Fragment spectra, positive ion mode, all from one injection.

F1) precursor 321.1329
55.0553; 9 <C4H7+> | 83.0500; 8 <C5H7O+> | 93.0707; 9 <C7H9+> | 95.0863; 8 <C7H11+> | 105.0706; 8 <C8H9+> | 107.0862; 8 <C8H11+>
109.0654; 8 <C7H9O+> | 119.0860; 9 <C9H11+> | 121.1018; 8 | 133.1013; 9 | 139.0757; 11 <C8H11O2+ (loss of C9H10O4)> | 145.1016; 10
159.0806; 8 <C11H11O+ (loss of C6H10O5)> | 159.1173; 10 <C12H15+ (loss of C5H6O6)> | 167.0705; 11 <C9H11O3+ (loss of C8H10O3)> | 171.1171; 8 <C13H15+ (loss of C4H6O6)> | 173.0963; 12 <C12H13O+ (loss of C5H8O5)> | 173.1326; 8 <C13H17+ (loss of C4H4O6)>
187.1121; 12 <C13H15O+ (loss of C4H6O5)> | 201.0914; 13 <C13H13O2+ (loss of C4H8O4)> | 201.1279; 9 <C14H17O+ (loss of C3H4O5)> | 215.1074; 12 <C14H15O2+ (loss of C3H6O4)> | 215.1435; 11 <C15H19O+ (loss of C2H2O5)> | 217.0501; 100 <C12H9O4+ (loss of C5H12O2)>
229.1234; 11 <C15H17O2+ (loss of C2H4O4)> | 243.1021; 12 <C15H15O3+ (loss of C2H6O3)> | 243.1387; 16 <C16H19O2+ (loss of CH2O4)> | 257.1538; 10 | 261.1132; 11 <C15H17O4+ (loss of C2H4O2)> | 261.1493; 14
275.1646; 13 | 289.1079; 50 <C16H17O5+ (loss of CH4O)> | 289.1435; 8 | 290.1060; 12 | 303.1596; 20 | 321.1340; 26 <precursor>
ID: Ion C17H21O6+, likely [M+H]+ of C17H20O6; structure open. RT = 511 s

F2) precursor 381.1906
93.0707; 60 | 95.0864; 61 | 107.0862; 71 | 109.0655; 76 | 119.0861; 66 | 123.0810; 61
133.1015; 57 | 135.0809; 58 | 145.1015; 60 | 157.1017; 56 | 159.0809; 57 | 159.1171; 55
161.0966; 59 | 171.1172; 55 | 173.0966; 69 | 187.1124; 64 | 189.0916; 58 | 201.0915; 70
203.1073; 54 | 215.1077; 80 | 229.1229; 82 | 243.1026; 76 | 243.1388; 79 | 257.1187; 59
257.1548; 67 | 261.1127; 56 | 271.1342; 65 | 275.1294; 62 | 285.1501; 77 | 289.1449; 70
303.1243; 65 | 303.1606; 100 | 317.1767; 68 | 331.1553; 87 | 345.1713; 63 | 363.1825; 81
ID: Unknown. RT = 511 s

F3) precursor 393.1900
81.0709; 52 <C6H9+> | 83.0501; 52 <C5H7O+> | 93.0707; 57 <C7H9+> | 95.0499; 49 <C6H7O+> | 95.0865; 59 <C7H11+> | 105.0707; 50 <C8H9+>
107.0862; 65 <C8H11+> | 109.0656; 56 <C7H9O+> | 119.0862; 62 <C9H11+> | 123.0809; 59 | 133.1015; 57 | 135.0810; 50
145.1017; 51 | 157.1017; 53 <C12H13+> | 161.0966; 51 <C11H13O+> | 171.1171; 56 <C13H15+> | 173.0968; 54 <C12H13O+> | 199.1126; 55 <C14H15O+ (loss of C7H14O6)>
213.0924; 54 <C14H13O2+ (loss of C7H16O5)> | 213.1278; 56 <C15H17O+ (loss of C6H12O6)> | 227.1077; 61 <C15H15O2+ (loss of C6H14O5)> | 229.1229; 53 <C15H17O2+ (loss of C6H12O5)> | 241.1230; 56 <C16H17O2+ (loss of C5H12O5)> | 255.1389; 75 <C17H19O2+ (loss of C4H10O5)>
269.1538; 51 <C18H21O2+ (loss of C3H8O5)> | 273.1490; 58 <C17H21O3+ (loss of C4H8O4)> | 283.1333; 59 <C18H19O3+ (loss of C3H10O4)> | 297.1493; 67 <C19H21O3+ (loss of C2H8O4)> | 301.1441; 66 <C18H21O4+ (loss of C3H8O3)> | 315.1231; 49 <C18H19O5+ (loss of C3H10O2)>
315.1596; 100 <C19H23O4+ (loss of C2H6O3)> | 333.1713; 61 <C19H25O5+ (loss of C2H4O2)> | 343.1547; 63 <C20H23O5+ (loss of CH6O2)> | 361.1677; 51 <C20H25O6+ (loss of CH4O)> | 375.1819; 77 <C21H27O6+ (loss of H2O)> | 393.1940; 97 <precursor>
ID: Ion C21H29O7+, likely [M+H]+ of C21H28O7; structure open. RT = 513 s

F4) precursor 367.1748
81.0709; 53 <C6H9+> | 83.0501; 56 <C5H7O+> | 93.0708; 54 <C7H9+> | 95.0863; 62 <C7H11+> | 101.0605; 70 <C5H9O2+> | 105.0706; 55 <C8H9+>
107.0863; 79 <C8H11+> | 109.0655; 70 <C7H9O+> | 119.0862; 67 <C9H11+> | 121.1019; 61 | 123.0811; 64 | 133.1016; 63
145.1015; 58 | 157.1016; 62 <C12H13+> | 159.0809; 54 <C11H11O+> | 159.1173; 56 <C12H15+> | 161.0963; 58 <C11H13O+> | 173.0965; 61 <C12H13O+ (loss of C7H14O6)>
187.1123; 72 <C13H15O+ (loss of C6H12O6)> | 201.0916; 69 <C13H13O2+ (loss of C6H14O5)> | 215.1074; 75 <C14H15O2+ (loss of C5H12O5)> | 229.1227; 93 <C15H17O2+ (loss of C4H10O5)> | 243.1388; 70 <C16H19O2+ (loss of C3H8O5)> | 247.0968; 54 <C14H15O4+ (loss of C5H12O3)>
247.1335; 69 <C15H19O3+ (loss of C4H8O4)> | 261.1483; 56 | 271.1335; 83 <C17H19O3+ (loss of C2H8O4)> | 275.1288; 75 <C16H19O4+ (loss of C3H8O3)> | 289.1440; 100 <C17H21O4+ (loss of C2H6O3)> | 303.1599; 56 <C18H23O4+ (loss of CH2O2 + H2O)>
307.1555; 65 <C17H23O5+ (loss of C2H4O2)> | 317.1392; 79 <C18H21O5+ (loss of CH6O2)> | 331.1544; 59 <C19H23O5+ (loss of 2 H2O)> | 335.1498; 59 <C18H23O6+ (loss of CH4O)> | 349.1657; 96 <C19H25O6+ (loss of H2O)> | 367.1772; 63 <precursor>
ID: The ion is C19H27O7+. RT = 513 s

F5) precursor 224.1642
81.0708; 8 <C6H9+ (loss of C7H13NO2)> | 93.0707; 12 <C7H9+ (loss of C6H13NO2)> | 95.0863; 11 <C7H11+ (loss of C6H11NO2)> | 105.0706; 8 <C8H9+ (loss of C5H13NO2)> | 107.0862; 13 <C8H11+ (loss of C5H11NO2)> | 109.0655; 10 <C7H9O+ (loss of C6H13NO)>
109.1019; 12 <C8H13+ (loss of C5H9NO2)> | 113.9642; 9 | 119.0861; 14 <C9H11+ (loss of C4H11NO2)> | 121.0655; 7 <C8H9O+ (loss of C5H13NO)> | 121.1017; 40 | 123.0810; 15
133.1015; 7 | 135.0809; 9 | 135.1171; 6 <C10H15+ (loss of C3H7NO2)> | 137.0963; 10 <C9H13O+ (loss of C4H9NO)> | 147.0807; 8 <C10H11O+ (loss of C3H11NO)> | 147.1172; 7 <C11H15+ (loss of C2H7NO2)>
149.0964; 9 <C10H13O+ (loss of C3H9NO)> | 149.1328; 7 <C11H17+ (loss of C2H5NO2)> | 151.0757; 9 <C9H11O2+ (loss of C4H11N)> | 151.1119; 7 <C10H15O+ (loss of C3H7NO)> | 159.9695; 10 | 161.1329; 7 <C12H17+ (loss of CH5NO2)>
163.0757; 7 | 163.1121; 9 <C11H15O+ (loss of C2H7NO)> | 164.1070; 23 <C10H14NO+ (loss of C3H8O)> | 165.0551; 10 | 165.0914; 22 <C10H13O2+ (loss of C3H9N)> | 177.1279; 11 <C12H17O+ (loss of CH5NO)>
179.1072; 8 <C11H15O2+ (loss of C2H7N)> | 179.1434; 7 <C12H19O+ (loss of CH3NO)> | 193.0865; 11 | 206.1544; 64 <C13H20NO+ (loss of H2O)> | 207.1382; 15 <C13H19O2+ (loss of NH3)> | 224.1648; 100 <precursor>
ID: The ion is C13H22NO2+. RT = 514 s

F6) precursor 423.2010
81.0708; 69 <C6H9+> | 83.0501; 70 <C5H7O+> | 93.0707; 73 <C7H9+> | 95.0863; 77 <C7H11+> | 105.0707; 76 <C8H9+> | 107.0862; 93 <C8H11+>
109.0655; 91 <C7H9O+> | 119.0862; 90 <C9H11+> | 121.0655; 67 <C8H9O+> | 121.1018; 75 | 123.0810; 83 | 131.0862; 68 <C10H11+>
133.1016; 73 | 135.0809; 83 | 161.0964; 64 <C11H13O+> | 171.1173; 63 <C13H15+> | 173.0964; 65 <C12H13O+> | 199.1124; 74 <C14H15O+>
203.1070; 66 <C13H15O2+> | 215.1074; 80 <C14H15O2+> | 225.1284; 63 <C16H17O+ (loss of C6H14O7)> | 227.1084; 63 <C15H15O2+ (loss of C7H16O6)> | 239.1086; 64 | 243.1392; 69 <C16H19O2+ (loss of C6H12O6)>
267.1385; 74 | 271.1337; 78 <C17H19O3+ (loss of C5H12O5)> | 285.1129; 75 | 285.1490; 90 <C18H21O3+ (loss of C4H10O5)> | 299.1283; 69 | 299.1651; 64 <C19H23O3+ (loss of C3H8O5)>
313.1439; 100 <C19H21O4+ (loss of C3H10O4)> | 327.1599; 83 <C20H23O4+ (loss of C2H8O4)> | 331.1547; 66 <C19H23O5+ (loss of C3H8O3)> | 345.1706; 81 <C20H25O5+ (loss of C2H6O3)> | 373.1673; 66 <C21H25O6+ (loss of CH6O2)> | 405.1927; 69 <C22H29O7+ (loss of H2O)>
ID: Ion C22H31O8+, likely [M+H]+ of C22H30O8; structure open. RT = 514 s

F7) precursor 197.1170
55.0189; 3 | 57.0346; 2 | 67.0552; 4 | 71.0501; 4 <C4H7O+ (loss of C7H10O2)> | 81.0708; 4 | 87.0448; 2
91.0550; 4 | 93.0706; 5 <C7H9+ (loss of C4H8O3)> | 95.0499; 3 | 95.0863; 7 <C7H11+ (loss of C4H6O3)> | 99.0448; 5 <C5H7O2+ (loss of C6H10O)> | 105.0705; 5 <C8H9+ (loss of C3H8O3)>
107.0862; 2 | 109.0655; 5 <C7H9O+ (loss of C4H8O2)> | 109.1018; 10 <C8H13+ (loss of C3H4O3)> | 113.9642; 7 | 115.0395; 3 | 119.0861; 14 <C9H11+ (loss of C2H6O3)>
121.1017; 3 | 122.1050; 2 | 123.0809; 100 | 124.0760; 2 | 124.0843; 4 | 131.9746; 5
133.1016; 3 | 137.0602; 7 <C8H9O2+ (loss of C3H8O)> | 137.0964; 49 <C9H13O+ (loss of C2H4O2)> | 138.0999; 6 | 147.0807; 4 | 151.1120; 5 <C10H15O+ (loss of CH2O2)>
155.1069; 3 | 165.0550; 2 | 165.0914; 20 <C10H13O2+ (loss of CH4O)> | 169.1225; 3 | 179.1070; 6 <C11H15O2+ (loss of H2O)> | 197.1175; 12 <precursor>
ID: The ion is C11H17O3+. RT = 514 s

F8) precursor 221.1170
79.0552; 12 <C6H7+ (loss of C7H10O3)> | 81.0708; 14 <C6H9+ (loss of C7H8O3)> | 83.0501; 12 <C5H7O+ (loss of C8H10O2)> | 85.0294; 12 | 91.0550; 17 <C7H7+ (loss of C6H10O3)> | 93.0707; 21 <C7H9+ (loss of C6H8O3)>
95.0863; 15 <C7H11+ (loss of C6H6O3)> | 105.0706; 34 <C8H9+ (loss of C5H8O3)> | 107.0863; 18 <C8H11+ (loss of C5H6O3)> | 109.0656; 16 <C7H9O+ (loss of C6H8O2)> | 117.0705; 10 <C9H9+ (loss of C4H8O3)> | 119.0861; 47 <C9H11+ (loss of C4H6O3)>
121.1018; 25 | 123.0810; 31 | 133.0653; 17 <C9H9O+ (loss of C4H8O2)> | 133.1016; 51 | 135.0810; 11 | 137.0602; 35 <C8H9O2+ (loss of C5H8O)>
137.0964; 22 | 143.0860; 15 <C11H11+ (loss of C2H6O3)> | 147.0808; 28 <C10H11O+ (loss of C3H6O2)> | 147.1173; 26 <C11H15+ (loss of C2H2O3)> | 157.1018; 15 <C12H13+ (loss of CH2O2 + H2O)> | 161.0594; 20
161.0965; 69 <C11H13O+ (loss of C2H4O2)> | 161.1329; 30 | 163.0759; 10 <C10H11O2+ (loss of C3H6O)> | 165.0913; 10 | 175.1124; 44 <C12H15O+ (loss of CH2O2)> | 175.1485; 25
179.1071; 28 <C11H15O2+ (loss of C2H2O)> | 189.0910; 13 | 193.1230; 19 <C12H17O2+ (loss of CO)> | 203.1072; 53 <C13H15O2+ (loss of H2O)> | 203.1436; 20 | 221.1167; 100 <precursor>
ID: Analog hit: Dihydroartemisinin | CC1CCC2C(C)C(O)OC3OC4(C)CCC1C32OO4 | [M+H-2H2O]+ | delta -28.0313 | -C2H4. 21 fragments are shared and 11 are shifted. That gives C13H17O3+. Treat the relationship as a lead only. RT = 517 s

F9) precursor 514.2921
60.0819; 8 <C3H10N+> | 79.0553; 2 | 81.0709; 3 | 83.0502; 2 | 86.0974; 26 <C5H12N+> | 91.0550; 2
93.0706; 3 | 95.0501; 3 | 95.0864; 3 | 104.1078; 81 <C5H14NO+> | 105.0706; 3 | 105.1108; 2
107.0863; 3 | 109.0657; 3 | 109.1020; 2 | 119.0861; 3 | 121.0655; 2 | 121.1015; 2
123.0812; 2 | 125.0004; 10 <C2H6O4P+> | 133.1018; 3 | 135.0808; 2 | 145.1016; 2 | 157.1017; 2
184.0739; 100 <C5H15NO4P+> | 185.0776; 3 | 496.2853; 6 <C26H43NO6P+ (loss of H2O)> | 514.2954; 15 <precursor>
ID: Level 3: LPC 18:5 | C26H44NO7P | [M+H]+. RT = 518 s

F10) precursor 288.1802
57.0709; 24 <C4H9+> | 70.0661; 17 | 71.0865; 19 <C5H11+> | 85.1021; 11 <C6H13+> | 88.0765; 51 | 102.0921; 3
106.0869; 100 | 239.1283; 2 | 270.2795; 8
ID: The ion is C14H26NO5+. RT = 518 s

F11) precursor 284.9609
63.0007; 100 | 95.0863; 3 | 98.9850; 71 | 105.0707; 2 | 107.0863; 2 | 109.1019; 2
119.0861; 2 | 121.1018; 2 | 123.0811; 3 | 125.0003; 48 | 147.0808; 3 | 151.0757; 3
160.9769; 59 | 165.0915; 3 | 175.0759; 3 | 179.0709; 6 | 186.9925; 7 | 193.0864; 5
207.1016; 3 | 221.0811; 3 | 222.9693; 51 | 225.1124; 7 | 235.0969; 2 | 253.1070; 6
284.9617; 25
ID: Tris(2-chloroethyl) phosphate, C6H12Cl3O4P, [M+H]+, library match (level 2). SMILES O=P(OCCCl)(OCCCl)OCCCl. RT = 519 s

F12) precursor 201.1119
55.0189; 3 <C3H3O+ (loss of C7H14O3)> | 57.0710; 3 | 67.0553; 8 <C5H7+ (loss of C5H10O4)> | 71.0865; 2 | 81.0708; 4 <C6H9+ (loss of C4H8O4)> | 83.0865; 2 <C6H11+ (loss of C4H6O4)>
91.0550; 15 <C7H7+ (loss of C3H10O4)> | 93.0707; 14 <C7H9+ (loss of C3H8O4)> | 95.0863; 29 <C7H11+ (loss of C3H6O4)> | 101.0241; 15 | 105.0706; 2 <C8H9+ (loss of C2H8O4)> | 109.1019; 20 <C8H13+ (loss of C2H4O4)>
119.0861; 93 <C9H11+ (loss of CH6O4)> | 120.0894; 8 | 123.0810; 5 | 137.0965; 100 <C9H13O+ (loss of CH2O2 + H2O)> | 138.0998; 8 | 147.0808; 12 <C10H11O+ (loss of 3 H2O)>
155.1070; 7 <C9H15O2+ (loss of CH2O2)> | 165.0914; 12 <C10H13O2+ (loss of 2 H2O)> | 173.0968; 2 | 183.1019; 3 <C10H15O3+ (loss of H2O)> | 201.1124; 39 <precursor>
ID: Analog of Azelaic acid (O=C(O)CCCCCCCC(=O)O); mass difference +12.0000, +C. (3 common, 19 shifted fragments) That gives C10H16O4 ([M+H]+). Treat the relationship as a lead only. RT = 519 s

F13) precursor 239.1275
79.0551; 14 <C6H7+ (loss of C7H12O4)> | 81.0708; 24 <C6H9+ (loss of C7H10O4)> | 83.0501; 15 <C5H7O+ (loss of C8H12O3)> | 91.0550; 14 <C7H7+ (loss of C6H12O4)> | 93.0707; 26 <C7H9+ (loss of C6H10O4)> | 95.0500; 18 <C6H7O+ (loss of C7H12O3)>
95.0863; 35 <C7H11+ (loss of C6H8O4)> | 97.0655; 19 <C6H9O+ (loss of C7H10O3)> | 101.0241; 23 <C4H5O3+ (loss of C9H14O)> | 105.0706; 20 <C8H9+ (loss of C5H10O4)> | 107.0862; 19 <C8H11+ (loss of C5H8O4)> | 109.0655; 31 <C7H9O+ (loss of C6H10O3)>
109.1018; 16 <C8H13+ (loss of C5H6O4)> | 111.0447; 47 <C6H7O2+ (loss of C7H12O2)> | 119.0861; 37 <C9H11+ (loss of C4H8O4)> | 121.1017; 70 | 123.0446; 23 <C7H7O2+ (loss of C6H12O2)> | 123.0810; 59
133.1016; 36 | 137.0601; 38 <C8H9O2+ (loss of C5H10O2)> | 137.0965; 24 <C9H13O+ (loss of C4H6O3)> | 147.1172; 21 <C11H15+ (loss of C2H4O4)> | 151.0757; 14 <C9H11O2+ (loss of C4H8O2)> | 157.1015; 21 <C12H13+ (loss of CH6O4)>
161.0965; 46 <C11H13O+ (loss of C2H6O3)> | 165.0915; 21 <C10H13O2+ (loss of C3H6O2)> | 175.1122; 53 <C12H15O+ (loss of CH2O2 + H2O)> | 179.0713; 22 <C10H11O3+ (loss of C3H8O)> | 179.1070; 100 <C11H15O2+ (loss of C2H4O2)> | 193.1228; 57 <C12H17O2+ (loss of CH2O2)>
198.1124; 16 | 203.1071; 47 <C13H15O2+ (loss of 2 H2O)> | 207.1020; 58 <C12H15O3+ (loss of CH4O)> | 221.1181; 40 <C13H17O3+ (loss of H2O)> | 221.1537; 63 | 239.1281; 92 <precursor>
ID: The ion is C13H19O4+. RT = 520 s

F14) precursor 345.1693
81.0708; 29 <C6H9+> | 83.0501; 24 <C5H7O+> | 93.0708; 32 <C7H9+> | 95.0500; 39 <C6H7O+> | 95.0864; 35 <C7H11+> | 99.0449; 98 <C5H7O2+>
105.0707; 22 <C8H9+> | 107.0863; 36 <C8H11+> | 109.0656; 32 <C7H9O+> | 111.0448; 21 <C6H7O2+> | 119.0862; 34 <C9H11+> | 121.1020; 28
123.0811; 34 | 133.1017; 23 | 135.0810; 34 | 145.1015; 22 | 157.1018; 24 <C12H13+ (loss of C8H12O5)> | 161.0963; 22 <C11H13O+ (loss of C9H12O4)>
171.1170; 22 <C13H15+ (loss of C7H10O5)> | 175.0760; 27 <C11H11O2+ (loss of C9H14O3)> | 183.1178; 24 <C14H15+ (loss of C6H10O5)> | 197.1338; 27 <C15H17+ (loss of C5H8O5)> | 211.1137; 26 <C15H15O+ (loss of C5H10O4)> | 211.1482; 23 <C16H19+ (loss of C4H6O5)>
225.1297; 30 | 239.1447; 27 <C17H19O+ (loss of C3H6O4)> | 243.1391; 21 <C16H19O2+ (loss of C4H6O3)> | 257.1545; 25 <C17H21O2+ (loss of C3H4O3)> | 267.1401; 27 <C18H19O2+ (loss of C2H6O3)> | 277.1441; 70 <C16H21O4+ (loss of C4H4O)>
278.1484; 25 | 281.1538; 22 <C19H21O2+ (loss of CH2O2 + H2O)> | 285.1496; 44 <C18H21O3+ (loss of C2H4O2)> | 299.1650; 44 <C19H23O3+ (loss of CH2O2)> | 327.1591; 43 | 345.1708; 100 <precursor>
ID: The ion is C20H25O5+. RT = 521 s

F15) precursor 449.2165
81.0709; 88 <C6H9+> | 83.0500; 66 <C5H7O+> | 93.0708; 72 <C7H9+> | 95.0501; 68 <C6H7O+> | 95.0865; 74 <C7H11+> | 97.0657; 62 <C6H9O+>
99.0450; 71 <C5H7O2+> | 105.0706; 58 <C8H9+> | 107.0864; 89 <C8H11+> | 109.0657; 100 <C7H9O+> | 109.1019; 64 <C8H13+> | 111.0448; 52 <C6H7O2+>
119.0860; 80 <C9H11+> | 121.1017; 67 | 123.0811; 77 | 125.0604; 56 <C7H9O2+> | 131.0860; 60 <C10H11+> | 133.1016; 72
135.0809; 68 | 145.1017; 58 | 147.0813; 54 <C10H11O+> | 149.0968; 59 <C10H13O+> | 151.0757; 62 <C9H11O2+> | 157.1018; 57 <C12H13+>
159.0813; 53 <C11H11O+> | 163.0757; 58 <C10H11O2+> | 171.1174; 58 <C13H15+> | 173.0968; 58 <C12H13O+> | 177.0914; 61 <C11H13O2+> | 185.0962; 53 <C13H13O+>
187.1125; 57 <C13H15O+> | 255.1395; 53 <C17H19O2+ (loss of C7H14O6)> | 288.2903; 67 | 311.1655; 56 <C20H23O3+ (loss of C4H10O5)> | 371.1861; 53 <C22H27O5+ (loss of C2H6O3)> | 412.2878; 56
ID: Ion C24H33O8+, likely [M+H]+ of C24H32O8; structure open. RT = 522 s

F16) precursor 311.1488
81.0709; 66 <C6H9+> | 83.0866; 50 <C6H11+> | 93.0707; 56 <C7H9+> | 95.0500; 59 <C6H7O+> | 95.0864; 71 <C7H11+> | 105.0707; 55 <C8H9+>
107.0863; 74 <C8H11+> | 109.0655; 63 <C7H9O+> | 109.1021; 67 <C8H13+> | 119.0863; 68 <C9H11+ (loss of C7H12O6)> | 121.1018; 60 | 123.0810; 76
133.1018; 56 | 135.0809; 54 | 139.0758; 48 <C8H11O2+ (loss of C8H12O4)> | 145.1016; 59 | 149.0966; 57 <C10H13O+ (loss of C6H10O5)> | 159.1174; 51 <C12H15+ (loss of C4H8O6)>
163.0760; 57 <C10H11O2+ (loss of C6H12O4)> | 173.0968; 71 <C12H13O+ (loss of C4H10O5)> | 177.0919; 67 <C11H13O2+ (loss of C5H10O4)> | 187.1127; 50 <C13H15O+ (loss of C3H8O5)> | 191.1073; 100 <C12H15O2+ (loss of C4H8O4)> | 201.0920; 56 <C13H13O2+ (loss of C3H10O4)>
205.1230; 66 <C13H17O2+ (loss of C3H6O4)> | 215.1077; 49 <C14H15O2+ (loss of C2H8O4)> | 219.1021; 86 <C13H15O3+ (loss of C3H8O3)> | 233.1181; 95 <C14H17O3+ (loss of C2H6O3)> | 233.1539; 66 <C15H21O2+ (loss of CH2O4)> | 247.0967; 48 <C14H15O4+ (loss of C2H8O2)>
251.1266; 68 | 261.1132; 56 <C15H17O4+ (loss of CH6O2)> | 261.1495; 92 | 270.0356; 99 | 279.1237; 77 <C15H19O5+ (loss of CH4O)> | 292.1916; 77
ID: Ion C16H23O6+, likely [M+H]+ of C16H22O6; structure open. RT = 522 s

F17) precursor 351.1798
81.0709; 50 <C6H9+> | 93.0708; 50 <C7H9+> | 95.0865; 51 <C7H11+> | 107.0863; 62 <C8H11+> | 109.0656; 56 <C7H9O+> | 119.0861; 62 <C9H11+>
121.1018; 53 | 123.0812; 55 | 133.1017; 59 | 145.1016; 54 | 157.1015; 62 <C12H13+ (loss of C7H14O6)> | 161.0965; 54 <C11H13O+ (loss of C8H14O5)>
171.1174; 63 <C13H15+ (loss of C6H12O6)> | 173.0967; 48 <C12H13O+ (loss of C7H14O5)> | 185.0968; 49 <C13H13O+ (loss of C6H14O5)> | 187.1125; 48 <C13H15O+ (loss of C6H12O5)> | 189.0919; 57 <C12H13O2+ (loss of C7H14O4)> | 203.1072; 53 <C13H15O2+ (loss of C6H12O4)>
213.1279; 56 <C15H17O+ (loss of C4H10O5)> | 217.1227; 60 <C14H17O2+ (loss of C5H10O4)> | 227.1431; 52 <C16H19O+ (loss of C3H8O5)> | 231.1023; 71 <C14H15O3+ (loss of C5H12O3)> | 231.1381; 68 <C15H19O2+ (loss of C4H8O4)> | 245.1173; 64
245.1545; 56 <C16H21O2+ (loss of C3H6O4)> | 255.1390; 58 <C17H19O2+ (loss of C2H8O4)> | 259.1335; 54 <C16H19O3+ (loss of C3H8O3)> | 273.1130; 58 <C16H17O4+ (loss of C3H10O2)> | 273.1494; 94 <C17H21O3+ (loss of C2H6O3)> | 287.1651; 50 <C18H23O3+ (loss of CH2O2 + H2O)>
291.1241; 52 <C16H19O5+ (loss of C3H8O)> | 291.1602; 57 <C17H23O4+ (loss of C2H4O2)> | 301.1442; 61 <C18H21O4+ (loss of CH6O2)> | 319.1555; 57 <C18H23O5+ (loss of CH4O)> | 333.1703; 100 <C19H25O5+ (loss of H2O)> | 351.1809; 84 <precursor>
ID: Ion C19H27O6+, likely [M+H]+ of C19H26O6; structure open. RT = 522 s

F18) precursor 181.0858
55.0189; 12 <C3H3O+ (loss of C7H10O2)> | 55.0553; 4 | 67.0553; 15 <C5H7+ (loss of C5H6O3)> | 79.0552; 16 <C6H7+ (loss of C4H6O3)> | 81.0709; 8 <C6H9+ (loss of C4H4O3)> | 83.0501; 4 <C5H7O+ (loss of C5H6O2)>
83.0865; 6 <C6H11+ (loss of C4H2O3)> | 91.0551; 9 <C7H7+ (loss of C3H6O3)> | 93.0707; 41 <C7H9+ (loss of C3H4O3)> | 95.0500; 3 | 95.0864; 48 <C7H11+ (loss of C3H2O3)> | 97.0656; 4
107.0499; 7 <C7H7O+ (loss of C3H6O2)> | 107.0863; 23 <C8H11+ (loss of C2H2O3)> | 109.1019; 8 <C8H13+ (loss of C2O3)> | 111.0448; 13 <C6H7O2+ (loss of C4H6O)> | 111.0812; 18 <C7H11O+ (loss of C3H2O2)> | 117.0705; 15 <C9H9+ (loss of CH2O2 + H2O)>
119.0862; 4 <C9H11+ (loss of CH2O3)> | 121.0654; 9 <C8H9O+ (loss of C2H4O2)> | 121.1018; 17 | 123.0810; 15 | 125.0602; 10 <C7H9O2+ (loss of C3H4O)> | 125.0966; 4
135.0809; 78 | 135.1168; 4 | 136.0842; 8 | 139.0758; 25 <C8H11O2+ (loss of C2H2O)> | 139.1121; 12 | 141.0914; 21
143.0707; 3 | 153.0914; 100 <C9H13O2+ (loss of CO)> | 154.0949; 9 | 163.0759; 11 <C10H11O2+ (loss of H2O)> | 163.1122; 7 | 181.0865; 46 <precursor>
ID: The ion is C10H13O3+. RT = 525 s

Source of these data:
Listed for the study as a whole: Synechococcus, environmental samples
Instrument: Q Exactive
Material: marine DOM
Method: Pos mode, MS2
Dataset: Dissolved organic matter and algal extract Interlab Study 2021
Keywords: Marine water, Phytoplankton
